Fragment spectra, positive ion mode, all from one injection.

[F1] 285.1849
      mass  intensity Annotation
    69.071         57    C5H9+
    81.070         49    C6H9+
    91.055         47    C7H7+
    93.070         57    C7H9+
    95.086         91   C7H11+
    97.065         49   C6H9O+
   105.070         89    C8H9+
   107.086         63   C8H11+
   109.101         70   C8H13+
   119.086         93   C9H11+
   121.065         68   C8H9O+
   121.101         75   C9H13+
   123.044         70  C7H7O2+
   133.101         96  C10H13+
   135.081         53  C9H11O+
   145.065         77  C10H9O+
   145.101         96  C11H13+
   147.080        234 C10H11O+
   147.117         67  C11H15+
   157.102         67  C12H13+
   159.117         76  C12H15+
   163.075        102 C10H11O2+
   169.101         32  C13H13+
   171.117         32  C13H15+
   183.117         87  C14H15+
   185.132         52  C14H17+
   187.112         52 C13H15O+
   197.132        102
   223.147         43
   225.164         65  C17H21+
   229.123         56 C15H17O2+
   239.180         52  C18H23+
   241.159         55 C17H21O+
   267.174        152 C19H23O+
   267.209         53
   285.185       1000 C19H25O2+ (precursor)
Assignment: The ion is C19H25O2+. Estimated probability 1.00. Energy setting: 27.5.

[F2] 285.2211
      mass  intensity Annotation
    69.071         95    C5H9+
    81.070         68    C6H9+
    83.086         26   C6H11+
    91.055         45    C7H7+
    93.070         84    C7H9+
    95.086        101   C7H11+
   105.070         69    C8H9+
   107.086         78   C8H11+
   109.101         71   C8H13+
   119.085         77   C9H11+
   121.101         78   C9H13+
   131.085         46  C10H11+
   133.101        232  C10H13+
   145.101         82  C11H13+
   147.117         82  C11H15+
   157.101         54  C12H13+
   159.080         41 C11H11O+
   159.117         97  C12H15+
   171.116         55  C13H15+
   173.132         96  C13H17+
   183.116         50  C14H15+
   185.132         62  C14H17+
   187.148        190  C14H19+
   197.132         65  C15H17+
   201.163         47  C15H21+
   211.148         52  C16H19+
   215.143        112 C15H19O+
   221.060         51
   225.090         88
   227.178         44
   229.159        146 C16H21O+
   243.211        113  C18H27+
   253.086         79
   257.226         40  C19H29+
   267.211        144  C20H27+
   285.221       1000 C20H29O+ (precursor)
Assignment: The ion is C20H29O+. Estimated probability 1.00. Energy setting: 27.5.

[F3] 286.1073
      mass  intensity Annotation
    79.055         28    C6H7+
    91.055        139 C7H7+ benzyl/tropylium
    95.050         39   C6H7O+
   105.034       1000 C7H5O+ benzoyl
   118.065         21   C8H8N+
   119.049         51   C8H7O+
   122.060        406  C7H8NO+
   240.101         30 C15H14NO2+
   286.108         24 C16H16NO4+ (precursor)
Assignment: C16H15NO4, seen as [M+H]+. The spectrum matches N-Benzoyl-(2R,3S)-3-phenylisoserine, O=C(NC(c1ccccc1)C(O)C(=O)O)c1ccccc1 (MSI level 2). Belongs to Benzenoids > Benzene and substituted derivatives. Energy setting: 27.5.

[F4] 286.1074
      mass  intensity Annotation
    79.055         44    C6H7+
    91.055        162 C7H7+ benzyl/tropylium
    95.050         43   C6H7O+
   105.034       1000 C7H5O+ benzoyl
   118.065         22   C8H8N+
   119.049         45   C8H7O+
   122.060        440  C7H8NO+
   240.102         24 C15H14NO2+
   286.108         27 C16H16NO4+ (precursor)
Assignment: N-Benzoyl-(2R,3S)-3-phenylisoserine, C16H15NO4, [M+H]+, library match (level 2). SMILES O=C(NC(c1ccccc1)C(O)C(=O)O)c1ccccc1. Compound class: Benzenoids > Benzene and substituted derivatives. Energy setting: 27.5.

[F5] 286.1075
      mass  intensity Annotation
    79.055         41    C6H7+
    91.055        155 C7H7+ benzyl/tropylium
    95.050         36   C6H7O+
   105.034       1000 C7H5O+ benzoyl
   118.065         23   C8H8N+
   119.050         32   C8H7O+
   122.060        431  C7H8NO+
   240.103         27 C15H14NO2+
   286.108         35 C16H16NO4+ (precursor)
Assignment: Putatively N-Benzoyl-(2R,3S)-3-phenylisoserine (C16H15NO4, [M+H]+): O=C(NC(c1ccccc1)C(O)C(=O)O)c1ccccc1. Belongs to Benzene and substituted derivatives. Energy setting: 27.5.

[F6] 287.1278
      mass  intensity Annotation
    68.998         43   C3HO2+
    81.070         68    C6H9+
    95.086         49   C7H11+
   105.034        123   C7H5O+
   105.070         74    C8H9+
   106.037         55
   107.049        135   C7H7O+
   109.065         55   C7H9O+
   111.008         74  C5H3O3+
   119.049        110   C8H7O+
   121.028         49  C7H5O2+
   121.065        166   C8H9O+
   122.060         37
   125.060         49  C7H9O2+
   131.049         37
   135.080        147  C9H11O+
   137.060        313  C8H9O2+
   147.044        147  C9H7O2+
   149.060        270  C9H9O2+
   151.076        215 C9H11O2+
   153.018        135  C7H5O4+
   163.075        331 C10H11O2+
   167.085        436  C13H11+
   175.040        129 C10H7O3+
   195.080        896 C14H11O+
   203.034        840 C11H7O4+
   209.096         61 C15H13O+
   212.083        160 C14H12O2+•
   223.075        288 C15H11O2+
   227.107       1000 C15H15O2+
   231.066         49 C13H11O4+
   245.044         43
   255.101        620 C16H15O3+
   256.109         43
   258.053         43
   287.125        681 C17H19O4+ (precursor)
Assignment: The ion is C17H19O4+. Estimated probability 1.00. Energy setting: 27.5.

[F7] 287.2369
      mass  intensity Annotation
    55.055         23    C4H7+
    69.071         32    C5H9+
    71.050         97   C4H7O+
    81.070         64    C6H9+
    93.070         56    C7H9+
    95.086         86   C7H11+
   105.070         84    C8H9+
   107.086         80   C8H11+
   109.102        100   C8H13+
   113.096         24  C7H13O+
   119.086         81   C9H11+
   121.101         84   C9H13+
   123.081         19  C8H11O+
   125.097         20  C8H13O+
   131.085         51  C10H11+
   133.101         74  C10H13+
   135.081         59  C9H11O+
   135.117         24  C10H15+
   137.133         34  C10H17+
   145.101         56  C11H13+
   147.116         28  C11H15+
   149.096        150 C10H13O+
   149.132         26
   157.101         21  C12H13+
   159.117         74  C12H15+
   161.133         98  C12H17+
   163.112         58 C11H15O+
   165.127         28 C11H17O+
   171.116         24  C13H15+
   177.127         23 C12H17O+
   185.132         21  C14H17+
   205.159         22 C14H21O+
   213.163         34  C16H21+
   215.179        133  C16H23+
   269.226        173  C20H29+
   287.237       1000 C20H31O+ (precursor)
Assignment: The ion is C20H31O+. Estimated probability 1.00. Energy setting: 27.5.

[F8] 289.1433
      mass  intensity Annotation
    81.071        175    C6H9+
    87.045        343  C4H7O2+
    93.070        133    C7H9+
   105.070        178    C8H9+
   121.065        160   C8H9O+
   123.044        103  C7H7O2+
   129.070        210   C10H9+
   131.086         89  C10H11+
   133.065        107   C9H9O+
   135.044        181  C8H7O2+
   135.080        108  C9H11O+
   139.039         96  C7H7O3+
   142.078         97 C11H10+•
   143.086        160  C11H11+
   147.080         90 C10H11O+
   155.085        288  C12H11+
   157.101        402  C12H13+
   159.080        117 C11H11O+
   166.077         94 C13H10+•
   167.085         93  C13H11+
   169.102        123  C13H13+
   175.112        132 C12H15O+
   181.101        104  C14H13+
   182.109        142 C14H14+•
   183.117        134  C14H15+
   192.094        170 C15H12+•
   197.132        348  C15H17+
   199.111        161 C14H15O+
   207.116        189  C16H15+
   210.104        135 C15H14O+•
   211.112        104 C15H15O+
   225.127        271 C16H17O+
   243.137        156 C16H19O2+
   253.122        168 C17H17O2+
   271.132        273 C17H19O3+
   289.143       1000 C17H21O4+ (precursor)
Assignment: The ion is C17H21O4+. Estimated probability 0.99. Energy setting: 27.5.

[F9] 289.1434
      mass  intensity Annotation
    79.055         33    C6H7+
    81.070         27    C6H9+
    93.070         26    C7H9+
   105.070         12
   107.086         29   C8H11+
   111.045         20  C6H7O2+
   121.065         13
   123.044         25  C7H7O2+
   135.044         53  C8H7O2+
   139.039         28  C7H7O3+
   143.085         33  C11H11+
   155.086         21  C12H11+
   157.101         28  C12H13+
   169.101         27  C13H13+
   171.080         37 C12H11O+
   171.117         35  C13H15+
   173.096         24 C12H13O+
   181.101         68  C14H13+
   183.080         31 C13H11O+
   183.116         31  C14H15+
   185.096         31 C13H13O+
   197.096         29 C14H13O+
   197.133         36  C15H17+
   199.112        192 C14H15O+
   201.128         21 C14H17O+
   207.117         39  C16H15+
   209.096         75 C15H13O+
   210.105         22
   211.112         23 C15H15O+
   225.127         84 C16H17O+
   227.106        109 C15H15O2+
   235.112         27 C17H15O+
   243.138         63 C16H19O2+
   253.122         94 C17H17O2+
   271.132        348 C17H19O3+
   289.143       1000 C17H21O4+ (precursor)
Assignment: The ion is C17H21O4+. Estimated probability 1.00. Energy setting: 27.5.

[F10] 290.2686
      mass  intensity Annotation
    56.050         70   C3H6N+
    57.071         66    C4H9+
    58.066         72   C3H8N+
    60.045         13
    71.086         45   C5H11+
    74.061        122  C3H8NO+
    88.076        174 C4H10NO+
   118.087         69 C5H12NO2+
   122.081         87 C4H12NO3+
   242.248        564 C15H32NO+
   272.259         17
   290.269       1000 C16H36NO3+ (precursor)
Assignment: C16H36NO3+; most likely C16H35NO3 as [M+H]+. No structure assigned. Likely class: Organonitrogen compounds. Estimated probability 0.90. Energy setting: 27.5.
Structure candidates for C16H35NO3 [M+H]+, most likely first: N,N-bis(2-hydroxyethyl)dodecan-1-amine oxide, CCCCCCCCCCCC[N+]([O-])(CCO)CCO: 0.49; none of these: 0.51

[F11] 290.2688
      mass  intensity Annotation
    56.050         77   C3H6N+
    57.071         80    C4H9+
    58.066         60   C3H8N+
    60.045         30  C2H6NO+
    71.086         31   C5H11+
    74.061        109  C3H8NO+
    88.076        205 C4H10NO+
   118.086         53 C5H12NO2+
   122.081         92 C4H12NO3+
   242.248        660 C15H32NO+
   290.269       1000 C16H36NO3+ (precursor)
Assignment: C16H36NO3+; most likely C16H35NO3 as [M+H]+. No structure assigned. Likely class: Organonitrogen compounds. Estimated probability 0.90. Energy setting: 27.5.
Structure candidates for C16H35NO3 [M+H]+, most likely first: N,N-bis(2-hydroxyethyl)dodecan-1-amine oxide, CCCCCCCCCCCC[N+]([O-])(CCO)CCO: 0.49; none of these: 0.51

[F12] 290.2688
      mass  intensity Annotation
    56.050         81   C3H6N+
    57.071         64    C4H9+
    58.066         61   C3H8N+
    71.086         48   C5H11+
    74.061        108  C3H8NO+
    86.060         13
    88.076        212 C4H10NO+
   118.086         48 C5H12NO2+
   122.081         89 C4H12NO3+
   242.248        581 C15H32NO+
   272.257         15
   290.269       1000 C16H36NO3+ (precursor)
Assignment: C16H36NO3+; most likely C16H35NO3 as [M+H]+. No structure assigned. Likely class: Organonitrogen compounds. Estimated probability 0.90. Energy setting: 27.5.
Structure candidates for C16H35NO3 [M+H]+, most likely first: N,N-bis(2-hydroxyethyl)dodecan-1-amine oxide, CCCCCCCCCCCC[N+]([O-])(CCO)CCO: 0.49; none of these: 0.51

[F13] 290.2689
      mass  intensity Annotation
    56.050         77   C3H6N+
    57.071         55    C4H9+
    58.066         66   C3H8N+
    60.045         14
    71.086         34   C5H11+
    74.061        118  C3H8NO+
    86.061         17
    88.076        153 C4H10NO+
   118.087         52 C5H12NO2+
   122.081         64 C4H12NO3+
   242.248        614 C15H32NO+
   272.259         24
   290.269       1000 C16H36NO3+ (precursor)
Assignment: C16H36NO3+; most likely C16H35NO3 as [M+H]+. No structure assigned. Likely class: Organonitrogen compounds. Estimated probability 0.90. Energy setting: 27.5.
Structure candidates for C16H35NO3 [M+H]+, most likely first: N,N-bis(2-hydroxyethyl)dodecan-1-amine oxide, CCCCCCCCCCCC[N+]([O-])(CCO)CCO: 0.49; none of these: 0.51

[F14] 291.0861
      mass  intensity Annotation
    95.050         36
   119.049         36   C8H7O+
   123.044        585  C7H7O2+
   139.039       1000  C7H7O3+
   147.044        224  C9H7O2+
   151.039         30  C8H7O3+
   161.060         87 C10H9O2+
   165.055        132  C9H9O3+
   179.070         42 C10H11O3+
   207.065         84 C11H11O4+
   291.086        123 C15H15O6+ (precursor)
Assignment: Putatively epicatechin (C15H14O6, [M+H]+): Oc1cc(O)c2c(c1)OC(c1ccc(O)c(O)c1)C(O)C2 Alternative with the same formula: 3`,4,4`,5,7-Pentahydroxyflavan (Oc1cc(O)c2c(c1)OC(c1ccc(O)c(O)c1)CC2O). (Flavonoids). Energy setting: 27.5.

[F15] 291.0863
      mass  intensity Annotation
    95.050         29   C6H7O+
   119.049         34   C8H7O+
   123.044        606  C7H7O2+
   139.039       1000  C7H7O3+
   147.044        222  C9H7O2+
   151.039         27  C8H7O3+
   161.060         76 C10H9O2+
   165.055        147  C9H9O3+
   179.071         54 C10H11O3+
   207.065         84 C11H11O4+
   291.086        133 C15H15O6+ (precursor)
Assignment: Neutral formula C15H14O6 ([M+H]+); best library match epicatechin, SMILES c1c(O)cc2c(c1O)CC(O)C(c1ccc(O)c(O)c1)O2. Alternative with the same formula: 3`,4,4`,5,7-Pentahydroxyflavan (Oc1cc(O)c2c(c1)OC(c1ccc(O)c(O)c1)CC2O). (Phenylpropanoids and polyketides > Flavonoids). Energy setting: 27.5.

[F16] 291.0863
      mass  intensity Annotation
    95.050         26   C6H7O+
   119.049         41   C8H7O+
   123.044        571  C7H7O2+
   139.039       1000  C7H7O3+
   147.044        257  C9H7O2+
   151.039         21  C8H7O3+
   161.059         93 C10H9O2+
   165.054        138  C9H9O3+
   179.070         43 C10H11O3+
   189.055         20 C11H9O3+
   207.065         93 C11H11O4+
   291.086        100 C15H15O6+ (precursor)
Assignment: Putatively epicatechin (C15H14O6, [M+H]+): Oc1cc(O)c2c(c1)OC(c1ccc(O)c(O)c1)C(O)C2 The isomer 3`,4,4`,5,7-Pentahydroxyflavan (Oc1cc(O)c2c(c1)OC(c1ccc(O)c(O)c1)CC2O) fits about as well. Compound class: Phenylpropanoids and polyketides / Flavonoids. Energy setting: 27.5.

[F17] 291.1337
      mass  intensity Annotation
    83.086         30   C6H11+
    85.029         30  C4H5O2+
    93.070         55    C7H9+
   105.070         54    C8H9+
   122.060         28  C7H8NO+
   123.044        319  C7H7O2+
   124.076         78 C7H10NO+
   136.039         70 C7H6NO2+
   137.023         78  C7H5O3+
   138.091        136 C8H12NO+
   139.039        458  C7H7O3+
   147.044        180  C9H7O2+
   154.050        163 C7H8NO3+
   161.059         29 C10H9O2+
   165.055         81  C9H9O3+
   188.072         48 C11H10NO2+
   200.107         65 C13H14NO+
   203.118         30 C12H15N2O+
   207.066         31 C11H11O4+
   215.118         70 C13H15N2O+
   217.133         92 C13H17N2O+
   227.082         29 C13H11N2O2+
   227.118         85 C14H15N2O+
   228.102        244 C14H14NO2+
   242.105        177 C14H14N2O2+•
   243.112        101 C14H15N2O2+
   244.119         39
   245.129        345 C14H17N2O2+
   246.113         84 C14H16NO3+
   255.113         56 C15H15N2O2+
   255.138         63
   263.139         83 C14H19N2O3+
   273.123        169 C15H17N2O3+
   273.148         32
   274.107         55
   291.134       1000 C15H19N2O4+ (precursor)
Assignment: The ion is C15H19N2O4+. Estimated probability 0.96. Energy setting: 27.5.

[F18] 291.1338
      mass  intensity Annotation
   123.044        188  C7H7O2+
   139.039        323  C7H7O3+
   147.044         70  C9H7O2+
   161.060         32
   165.055         52  C9H9O3+
   168.037         26
   188.094         86
   217.133        368 C13H17N2O+
   244.083         50
   245.128       1000 C14H17N2O2+
   273.123        377 C15H17N2O3+
   291.134        750 C15H19N2O4+ (precursor)
Assignment: C15H19N2O4+; most likely C15H18N2O4 as [M+H]+. No structure assigned. Estimated probability 0.85. Energy setting: 27.5.

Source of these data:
Organism listed for the study: Taxus wallichiana var. chinensis
MS platform: Q Exactive
Title: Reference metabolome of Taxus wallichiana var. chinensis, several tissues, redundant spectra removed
